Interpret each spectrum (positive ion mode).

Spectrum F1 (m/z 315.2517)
95.0838 5 C7H11+
97.0656 7 C6H9O+
97.0998 4
107.0833 6
109.1001 13 C8H13+
111.0796 4 C7H11O+
121.0999 12 C9H13+ (loss of C9H22O4)
123.1155 14 C9H15+ (loss of C9H20O4)
135.1166 11 C10H15+ (loss of C8H20O4)
137.1318 3
139.1092 4
149.1314 11 C11H17+ (loss of C7H18O4)
163.1478 2
205.1945 65 C15H25+ (loss of C3H10O4)
206.1990 11
223.2050 100 C15H27O+ (loss of C3H8O3)
224.2117 13
241.2142 31 C15H29O2+ (loss of C3H6O2)
242.2170 5
297.2419 50 C18H33O3+ (loss of H2O)
298.2462 10
315.2522 35 C18H35O4+ (precursor)
Interpretation: Ion C18H35O4+, likely [M+H]+ of C18H34O4; structure open. tR 6.4 min.

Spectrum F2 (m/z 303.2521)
81.0701 3 C6H9+
83.0869 6
95.0852 16 C7H11+
97.1008 18 C7H13+
109.1016 8 C8H13+ (loss of C9H22O4)
111.1142 8
123.1135 5
125.1306 3
127.1485 2
137.1322 9 C10H17+ (loss of C7H18O4)
138.1352 2
193.1944 9 C14H25+ (loss of C3H10O4)
194.2001 3
211.2038 32 C14H27O+ (loss of C3H8O3)
212.2122 4
229.2142 6 C14H29O2+ (loss of C3H6O2)
285.2408 100 C17H33O3+ (loss of H2O)
286.2457 16
301.1363 2
303.2493 5 C17H35O4+ (precursor)
Interpretation: Lipid MG 14:0 (C17H34O4, [M+H]+), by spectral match. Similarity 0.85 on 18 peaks. tR 6.4 min.

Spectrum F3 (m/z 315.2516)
95.0850 8 C7H11+
97.0655 4
97.1006 3
107.0853 7 C8H11+
109.1006 9 C8H13+
121.1007 12 C9H13+ (loss of C9H22O4)
123.1166 9 C9H15+ (loss of C9H20O4)
125.0972 3
135.1173 8 C10H15+ (loss of C8H20O4)
139.1133 2
149.1328 8 C11H17+ (loss of C7H18O4)
163.1477 3
185.1523 3
205.1947 54 C15H25+ (loss of C3H10O4)
206.1983 9
223.2055 100 C15H27O+ (loss of C3H8O3)
224.2088 15
241.2168 28 C15H29O2+ (loss of C3H6O2)
242.2196 6
297.2418 47 C18H33O3+ (loss of H2O)
298.2464 9
315.2529 41 C18H35O4+ (precursor)
Interpretation: Ion C18H35O4+, likely [M+H]+ of C18H34O4; structure open. tR 6.4 min.

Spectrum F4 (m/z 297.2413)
93.0691 2 C7H9+
95.0864 3
97.1015 2 C7H13+
107.0858 2 C8H11+ (loss of C10H22O3)
121.0987 4
125.0944 2 C8H13O+ (loss of C10H20O2)
135.1154 2 C10H15+ (loss of C8H18O3)
149.1299 1
155.1404 1
165.1634 1 C12H21+ (loss of C6H12O3)
169.1192 2
193.1590 1 C13H21O+ (loss of C5H12O2)
205.1929 3 C15H25+ (loss of C3H8O3)
223.2044 4 C15H27O+ (loss of C3H6O2)
277.2169 4
278.2133 2
279.2323 11 C18H31O2+ (loss of H2O)
280.2345 2
280.2608 2
281.2415 2
295.2241 1
297.2415 100 C18H33O3+ (precursor)
Interpretation: Ion formula C18H33O3+; adduct and structure open. tR 6.4 min.

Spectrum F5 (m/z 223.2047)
95.0854 8 C7H11+ (loss of C8H16O)
97.0596 3
101.0943 2 C6H13O+ (loss of C9H14)
109.1018 1
121.1048 5
123.1169 13 C9H15+ (loss of C6H12O)
147.1199 3
149.1316 4 C11H17+ (loss of C4H10O)
159.9742 4
167.9930 3
205.1936 33 C15H25+ (loss of H2O)
206.2012 6
207.1799 2
220.1992 1
223.2055 100 C15H27O+ (precursor)
Interpretation: Ion formula C15H27O+; adduct and structure open. tR 6.4 min.

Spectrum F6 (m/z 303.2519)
83.0849 7 C6H11+
93.0726 4
95.0854 22 C7H11+
96.0859 5
97.0996 18 C7H13+
109.1002 10 C8H13+ (loss of C9H22O4)
111.1190 12
112.1186 5
113.1290 3
124.1174 3
137.1309 10 C10H17+ (loss of C7H18O4)
141.1604 3
189.1683 4
193.1933 13 C14H25+ (loss of C3H10O4)
194.1958 5
199.1699 4
211.2037 45 C14H27O+ (loss of C3H8O3)
212.2105 8
229.2149 4 C14H29O2+ (loss of C3H6O2)
247.2368 4
285.2403 100 C17H33O3+ (loss of H2O)
286.2404 9
Interpretation: [M+H]+ of C17H34O4. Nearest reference: MG 14:0; the fit is partial. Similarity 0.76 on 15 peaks. tR 6.4 min.

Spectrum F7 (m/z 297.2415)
93.0717 6
95.0854 6 C7H11+
97.0617 5
109.0970 6
121.0979 8
124.1254 5
133.1014 6 C10H13+ (loss of C8H20O3)
141.0908 4 C8H13O2+ (loss of C10H20O)
169.1622 4
175.1467 4
183.1377 23 C11H19O2+ (loss of C7H14O)
195.1745 4 C13H23O+ (loss of C5H10O2)
205.1986 5
242.1555 4
243.2123 7
243.2340 6
245.2350 5
251.2372 15 C17H31O+ (loss of CH2O2)
261.2219 10 C18H29O+ (loss of 2 H2O)
279.2316 44 C18H31O2+ (loss of H2O)
280.2340 5
297.2414 100 C18H33O3+ (precursor)
Interpretation: Ion formula C18H33O3+; adduct and structure open. tR 6.4 min.

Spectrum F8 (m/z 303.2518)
81.0706 3 C6H9+
83.0854 3 C6H11+
85.1006 2 C6H13+
95.0845 8 C7H11+
97.1007 13 C7H13+
109.1000 7 C8H13+ (loss of C9H22O4)
111.1172 10 C8H15+ (loss of C9H20O4)
123.1162 6 C9H15+ (loss of C8H20O4)
137.1330 7 C10H17+ (loss of C7H18O4)
193.1944 9 C14H25+ (loss of C3H10O4)
211.2042 51 C14H27O+ (loss of C3H8O3)
212.2072 7
229.2173 7
285.2414 100 C17H33O3+ (loss of H2O)
286.2445 18
303.2521 6 C17H35O4+ (precursor)
Interpretation: MG 14:0, C17H34O4, [M+H]+ (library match). tR 6.5 min.

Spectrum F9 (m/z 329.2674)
93.0713 5
95.0859 8 C7H11+
97.1008 6 C7H13+
107.0836 7
109.1004 7 C8H13+
111.0819 4
111.1170 6 C8H15+
121.1016 20 C9H13+
123.1162 11 C9H15+
135.1174 22 C10H15+ (loss of C9H22O4)
137.1331 9 C10H17+ (loss of C9H20O4)
141.1265 4 C9H17O+ (loss of C10H20O3)
149.1310 4 C11H17+ (loss of C8H20O4)
163.1478 4
219.2111 61 C16H27+ (loss of C3H10O4)
220.2123 11
237.2210 100 C16H29O+ (loss of C3H8O3)
238.2254 16
255.2315 23 C16H31O2+ (loss of C3H6O2)
311.2576 49 C19H35O3+ (loss of H2O)
312.2626 6
329.2699 31 C19H37O4+ (precursor)
Interpretation: Ion formula C19H37O4+; adduct and structure open. tR 6.7 min.

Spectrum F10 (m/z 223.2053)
93.0687 8 C7H9+ (loss of C8H18O)
95.0802 2
101.0935 2
109.1012 3 C8H13+ (loss of C7H14O)
110.1069 3
111.0758 3
111.1143 3
113.0951 3 C7H13O+ (loss of C8H14)
121.0945 3
122.1098 2
123.1167 5 C9H15+ (loss of C6H12O)
125.0937 2
127.1129 4
135.0767 2
135.1154 12 C10H15+ (loss of C5H12O)
139.1204 3
149.1321 12 C11H17+ (loss of C4H10O)
167.1462 2
176.1490 2
205.1956 31 C15H25+ (loss of H2O)
206.1960 2
223.2045 100 C15H27O+ (precursor)
Interpretation: Ion formula C15H27O+; adduct and structure open. tR 6.9 min.

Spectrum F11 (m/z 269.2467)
95.0852 12 C7H11+ (loss of C10H22O2)
97.0633 6 C6H9O+ (loss of C11H24O)
97.1000 9 C7H13+ (loss of C10H20O2)
103.0758 4 C5H11O2+ (loss of C12H22)
109.1000 10 C8H13+ (loss of C9H20O2)
111.1184 8
123.1157 10 C9H15+ (loss of C8H18O2)
125.1329 6 C9H17+ (loss of C8H16O2)
137.1330 10 C10H17+ (loss of C7H16O2)
153.1221 5
163.1460 8
191.1776 5 C14H23+ (loss of C3H10O2)
193.1937 16 C14H25+ (loss of C3H8O2)
205.1901 9
211.2043 12 C14H27O+ (loss of C3H6O)
219.2084 23 C16H27+ (loss of CH6O2)
223.2024 16
224.2047 5
229.2137 100 C14H29O2+ (loss of C3H4)
237.2183 12 C16H29O+ (loss of CH4O)
247.2243 25
269.2455 57 C17H33O2+ (precursor)
Interpretation: Ion formula C17H33O2+; adduct and structure open. Class: Fatty Acyls. tR 6.9 min.

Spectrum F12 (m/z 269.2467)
89.0593 2
95.0843 5 C7H11+ (loss of C10H22O2)
103.0748 3
109.1009 3
111.1164 2
123.1157 3
137.1313 2
205.1957 3
211.2047 54 C14H27O+ (loss of C3H6O)
212.2077 4
223.2056 3
229.2154 100 C14H29O2+ (loss of C3H4)
230.2183 8
247.2250 21
269.2454 7 C17H33O2+ (precursor)
Interpretation: Ion formula C17H33O2+; adduct and structure open. tR 7.0 min.

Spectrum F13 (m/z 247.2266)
95.0493 14
95.0838 14 C7H11+ (loss of C7H20O3)
121.0967 9
124.0865 45
147.1172 10
165.1252 14
167.1790 9 C12H23+ (loss of C2H8O3)
189.1661 9
191.1792 8
207.1703 10
211.2041 8 C14H27O+ (loss of 2 H2O)
229.2137 100 C14H29O2+ (loss of H2O)
230.2203 24
Interpretation: Tentative composition C14H31O3+. tR 7.0 min.

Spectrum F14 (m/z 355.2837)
95.0841 9 C7H11+
97.0654 4
97.1003 4 C7H13+
109.1010 6 C8H13+
111.1176 4 C8H15+
119.0849 5 C9H11+
123.1156 6 C9H15+
137.0981 5
141.1305 4
155.1436 4 C10H19O+
161.1333 11
163.1473 9 C12H19+ (loss of C9H20O4)
179.1786 13 C13H23+ (loss of C8H16O4)
245.2249 68 C18H29+ (loss of C3H10O4)
246.2265 11
263.2347 100 C18H31O+ (loss of C3H8O3)
264.2393 20
281.2445 7 C18H33O2+ (loss of C3H6O2)
337.2710 22 C21H37O3+ (loss of H2O)
338.2786 9
353.2632 89
355.2809 31 C21H39O4+ (precursor)
Interpretation: Ion C21H39O4+, likely [M+H]+ of C21H38O4; structure open. tR 7.0 min.

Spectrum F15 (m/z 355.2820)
91.0566 2
93.0698 2 C7H9+
95.0838 5 C7H11+
97.1001 4 C7H13+
123.1157 7 C9H15+
134.1042 2
141.1239 4
147.1161 4 C11H15+
149.1290 2
161.1314 4 C12H17+ (loss of C9H22O4)
163.1466 3 C12H19+ (loss of C9H20O4)
175.1478 3 C13H19+ (loss of C8H20O4)
179.1797 6 C13H23+ (loss of C8H16O4)
180.1878 2
245.2233 35 C18H29+ (loss of C3H10O4)
246.2246 7
263.2357 58 C18H31O+ (loss of C3H8O3)
264.2383 12
337.2734 7 C21H37O3+ (loss of H2O)
338.2741 2
353.2586 6
355.2783 100
Interpretation: C21H38O4, [M+H]+: MG 18:2 or an isomer (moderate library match). tR 7.1 min.

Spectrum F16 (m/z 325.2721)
93.0690 14 C7H9+
95.0846 85 C7H11+
109.1015 30 C8H13+
123.1151 26 C9H15+
131.0877 14
137.0967 26 C9H13O+ (loss of C11H24O2)
139.1154 16
151.1102 15 C10H15O+ (loss of C10H22O2)
151.1458 12
161.1311 16 C12H17+ (loss of C8H20O3)
163.1461 29 C12H19+ (loss of C8H18O3)
165.1248 17
173.1309 34 C13H17+ (loss of C7H20O3)
177.1627 17 C13H21+ (loss of C7H16O3)
183.1394 17
191.1390 14
243.2126 85
244.2168 13
261.2244 47
307.2603 61 C20H35O2+ (loss of H2O)
323.2533 23
325.2725 100 C20H37O3+ (precursor)
Interpretation: Ion formula C20H37O3+; adduct and structure open. tR 7.2 min.

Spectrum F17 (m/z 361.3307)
89.0596 33
107.0692 8 C4H11O3+
133.0865 22
151.0969 100 C6H15O4+
152.1020 6
163.1482 3
177.1671 3
211.2415 10 C15H31+ (loss of C6H14O4)
219.0770 3
253.2237 6
254.2231 3
255.2657 4
283.2669 7
285.2612 3
297.2998 3
299.2589 6 C18H35O3+ (loss of C3H10O)
299.2976 4
300.2631 5
327.2570 3
343.3265 2
359.2738 3
361.3348 45
Interpretation: Ion formula C21H45O4+; adduct and structure open. tR 7.2 min.

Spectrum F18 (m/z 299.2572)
95.0869 20
97.0990 9
111.1149 10 C8H15+ (loss of C10H20O3)
121.1000 6 C9H13+ (loss of C9H22O3)
135.1180 8
137.1309 8 C10H17+ (loss of C8H18O3)
161.1333 11
163.1472 8 C12H19+ (loss of C6H16O3)
171.1362 8 C10H19O2+ (loss of C8H16O)
179.1367 7
219.2094 36 C16H27+ (loss of C2H8O3)
220.2112 8
235.2052 16 C16H27O+ (loss of C2H8O2)
237.2219 32 C16H29O+ (loss of C2H6O2)
253.2155 100 C16H29O2+ (loss of C2H6O)
254.2163 11
255.2238 5
256.2325 9
267.2288 8 C17H31O2+ (loss of CH4O)
271.2227 14
283.2629 88
299.2567 40 C18H35O3+ (precursor)
Interpretation: Ion formula C18H35O3+; adduct and structure open. tR 7.2 min.

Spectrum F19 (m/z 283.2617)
95.0843 11 C7H11+ (loss of C11H24O2)
97.1005 8 C7H13+ (loss of C11H22O2)
109.0996 7 C8H13+ (loss of C10H22O2)
111.1155 9 C8H15+ (loss of C10H20O2)
121.0985 6
123.1161 6 C9H15+ (loss of C9H20O2)
135.1158 8 C10H15+ (loss of C8H20O2)
137.1327 6 C10H17+ (loss of C8H18O2)
149.1304 6
151.1485 4 C11H19+ (loss of C7H16O2)
163.1502 9
207.2129 5
219.2104 34 C16H27+ (loss of C2H8O2)
220.2102 7
225.2197 10 C15H29O+ (loss of C3H6O)
237.2218 54 C16H29O+ (loss of C2H6O)
238.2239 11
243.2317 53 C15H31O2+ (loss of C3H4)
244.2379 5
261.2428 9
265.2531 5 C18H33O+ (loss of H2O)
283.2632 100 C18H35O2+ (precursor)
Interpretation: Ion formula C18H35O2+; adduct and structure open. May be an in-source fragment of F18. tR 7.3 min.

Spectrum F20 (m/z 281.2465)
95.0844 57 C7H11+ (loss of C11H22O2)
97.1009 54 C7H13+ (loss of C11H20O2)
111.0764 23
111.1158 47 C8H15+ (loss of C10H18O2)
121.1034 22
125.1348 25
149.1310 16 C11H17+ (loss of C7H16O2)
157.1205 17 C9H17O2+ (loss of C9H16)
161.1336 17
163.1476 16 C12H19+ (loss of C6H14O2)
165.1295 26
167.1423 22 C11H19O+ (loss of C7H14O)
179.1436 23 C12H19O+ (loss of C6H14O)
180.1447 16
193.1537 16
197.1545 16
199.1651 26
207.1711 17
245.2249 56 C18H29+ (loss of 2 H2O)
247.2355 16
263.2355 100 C18H31O+ (loss of H2O)
281.2446 65 C18H33O2+ (precursor)
Interpretation: Ion formula C18H33O2+; adduct and structure open. tR 7.4 min.

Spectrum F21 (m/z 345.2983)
85.1001 22 C6H13+
89.0570 17
95.0881 11
96.0905 11
113.1334 64
114.1355 12
127.1491 38
129.0755 15
141.1620 35 C10H21+
155.1798 48 C11H23+ (loss of C9H18O4)
169.1997 10
170.2012 16
225.2584 82 C16H33+ (loss of C4H8O4)
226.2617 15
240.2328 47
241.2398 19
253.2501 63 C17H33O+ (loss of C3H8O3)
271.2538 13
326.1703 11
327.2867 100 C20H39O3+ (loss of H2O)
328.2968 12
343.1670 15
Interpretation: Ion formula C20H41O4+; adduct and structure open. tR 7.5 min.

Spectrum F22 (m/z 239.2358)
79.0550 8 C6H7+ (loss of C10H24O)
82.0658 8
83.0839 47 C6H11+ (loss of C10H20O)
95.0844 100 C7H11+ (loss of C9H20O)
96.0869 14
97.1003 17 C7H13+ (loss of C9H18O)
99.0782 9
109.1020 45 C8H13+ (loss of C8H18O)
112.1241 8
113.0968 10 C7H13O+ (loss of C9H18)
123.1178 40
125.1287 14
135.1176 8
137.1310 16 C10H17+ (loss of C6H14O)
139.1426 8
157.1232 14
165.1647 23
191.1778 28 C14H23+ (loss of C2H8O)
209.1884 47 C14H25O+ (loss of C2H6)
221.2254 37 C16H29+ (loss of H2O)
222.2181 14
239.2335 49 C16H31O+ (precursor)
Interpretation: Ion formula C16H31O+; adduct and structure open. tR 7.6 min.

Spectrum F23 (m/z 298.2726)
81.0671 3
83.0857 6 C6H11+
89.0576 3
95.0859 7 C7H11+
97.0994 7 C7H13+
99.0857 3
103.0765 3
109.1000 14 C8H13+ (loss of C10H23NO2)
112.1208 3
123.1161 8 C9H15+ (loss of C9H21NO2)
125.1352 8
137.1339 6
138.1394 5
139.1488 3
221.2232 9
222.2334 4
239.2300 12
240.2386 6
257.2449 100 C16H33O2+ (loss of C2H3N)
258.2485 25
275.2530 26
276.2563 8
Interpretation: Ion formula C18H36NO2+; adduct and structure open. tR 7.6 min.

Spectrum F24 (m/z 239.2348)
81.0679 23
85.1015 22 C6H13+ (loss of C10H18O)
93.0731 3
95.0856 100 C7H11+ (loss of C9H20O)
96.0897 8
97.1002 13 C7H13+ (loss of C9H18O)
99.1143 8
109.0997 34 C8H13+ (loss of C8H18O)
110.0986 4
111.1158 6 C8H15+ (loss of C8H16O)
113.1382 7
123.1158 54 C9H15+ (loss of C7H16O)
125.1319 9 C9H17+ (loss of C7H14O)
127.1505 7
137.1295 14
139.1510 6
149.1261 4
151.1469 4 C11H19+ (loss of C5H12O)
205.1141 5
221.2280 7
237.7314 4
239.2358 41 C16H31O+ (precursor)
Interpretation: Ion formula C16H31O+; adduct and structure open. Class: Fatty Acyls. May be an in-source fragment. tR 7.7 min.

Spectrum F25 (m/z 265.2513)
83.0853 2 C6H11+ (loss of C12H22O)
95.0855 6 C7H11+ (loss of C11H22O)
97.0998 4 C7H13+ (loss of C11H20O)
99.0747 4
109.1001 3 C8H13+ (loss of C10H20O)
121.1041 5
122.1099 3
123.1153 2 C9H15+ (loss of C9H18O)
135.1163 7 C10H15+ (loss of C8H18O)
149.1295 7
163.1463 4 C12H19+ (loss of C6H14O)
165.1615 3
167.1426 5 C11H19O+ (loss of C7H14)
171.1342 2
177.1640 3 C13H21+ (loss of C5H12O)
181.1919 3
183.2067 3
217.1959 2
246.2231 3
247.2408 16 C18H31+ (loss of H2O)
248.2443 4
265.2523 100 C18H33O+ (precursor)
Interpretation: Ion formula C18H33O+; adduct and structure open. tR 7.8 min.

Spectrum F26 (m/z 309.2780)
83.0899 11
95.0870 12
97.1011 28 C7H13+
99.0789 15 C6H11O+
109.0994 12 C8H13+
111.1163 41 C8H15+ (loss of C12H22O2)
135.1137 11
139.1517 12
151.1165 12
151.1476 15 C11H19+ (loss of C9H18O2)
165.1325 20
177.1618 18 C13H21+ (loss of C7H16O2)
179.1458 16
179.1783 16 C13H23+ (loss of C7H14O2)
193.1604 14
199.1587 15
247.2444 14
263.2359 14 C18H31O+ (loss of C2H6O)
273.2596 35
291.2678 100 C20H35O+ (loss of H2O)
292.2715 15
309.2766 43 C20H37O2+ (precursor)
Interpretation: Ion formula C20H37O2+; adduct and structure open. tR 7.9 min.

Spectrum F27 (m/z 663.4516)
117.0896 5
157.1296 4
233.1714 6
251.0462 5
252.0407 4
291.2148 4
292.2360 4
307.1130 8
327.0767 40
328.0798 8
361.2204 4
383.1379 28 C22H24O4P+
384.1414 6
439.2003 34 C26H32O4P+
495.2674 65 C30H40O4P+ (loss of C12H24)
496.2621 17
551.3301 41 C34H48O4P+ (loss of C8H16)
552.3323 20
553.3415 8
607.3875 29 C38H56O4P+ (loss of C4H8)
608.3929 11
663.4529 100 C42H64O4P+ (precursor)
Interpretation: Formula C42H63O4P, ion [M+H]+. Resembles Tris(2,4-di-tert-butylphenyl)phosphate (CC(C)(C)c1ccc(OP(=O)(Oc2ccc(C(C)(C)C)cc2C(C)(C)C)Oc2ccc(C(C)(C)C)cc2C(C)(C)C)c(C(C)(C)C)c1) but not peak for peak; possibly an isomer. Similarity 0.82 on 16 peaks. tR 9.2 min.

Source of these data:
Species: Homo sapiens
Acquired on: maXis
Preparation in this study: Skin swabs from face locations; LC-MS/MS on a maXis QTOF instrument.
Treatment: Colgate facial cleanser
Time: day 14, 88 hours after use
Material: facial skin swab
Title: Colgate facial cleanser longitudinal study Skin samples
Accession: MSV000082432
